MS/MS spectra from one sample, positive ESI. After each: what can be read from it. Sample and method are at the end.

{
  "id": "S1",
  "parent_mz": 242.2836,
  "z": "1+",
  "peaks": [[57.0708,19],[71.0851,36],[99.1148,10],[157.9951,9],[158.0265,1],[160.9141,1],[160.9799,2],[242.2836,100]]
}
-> Composition C16H36N+; not identified further. Likely class: Organonitrogen compounds. (p = 1.00). tR 4.5 min.
Assigned peaks: 57.0708 C4H9+ | 71.0851 C5H11+ | 242.2836 precursor

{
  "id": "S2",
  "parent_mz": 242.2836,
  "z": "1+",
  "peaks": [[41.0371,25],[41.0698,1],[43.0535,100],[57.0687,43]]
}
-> Composition C16H36N+; not identified further. (p = 1.00). tR 4.3 min.
Assigned peaks: 43.0535 C3H7+ | 57.0687 C4H9+

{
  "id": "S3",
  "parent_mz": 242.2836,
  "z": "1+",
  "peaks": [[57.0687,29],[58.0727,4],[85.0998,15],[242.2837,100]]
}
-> Composition C16H36N+; not identified further. (p = 1.00). tR 4.3 min.
Assigned peaks: 57.0687 C4H9+ | 85.0998 C6H13+ | 242.2837 precursor

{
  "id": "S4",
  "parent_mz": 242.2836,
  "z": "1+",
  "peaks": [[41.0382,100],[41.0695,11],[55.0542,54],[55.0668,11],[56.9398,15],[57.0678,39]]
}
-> Composition C16H36N+; not identified further. Likely class: Organonitrogen compounds. (p = 1.00). tR 4.4 min.
Assigned peaks: 41.0382 C3H5+ | 55.0542 C4H7+

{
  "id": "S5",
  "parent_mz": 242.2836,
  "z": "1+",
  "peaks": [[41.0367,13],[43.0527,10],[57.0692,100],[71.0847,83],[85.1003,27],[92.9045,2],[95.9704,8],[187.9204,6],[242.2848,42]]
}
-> Composition C16H36N+; not identified further. Likely class: Organonitrogen compounds. (p = 1.00). tR 4.5 min.
Assigned peaks: 57.0692 C4H9+ | 71.0847 C5H11+ | 85.1003 C6H13+ | 242.2848 precursor

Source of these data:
Source: Thapsia garganica
Preparation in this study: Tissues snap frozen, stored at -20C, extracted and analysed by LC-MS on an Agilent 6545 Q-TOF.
Study: Thapsia Chemical Defense
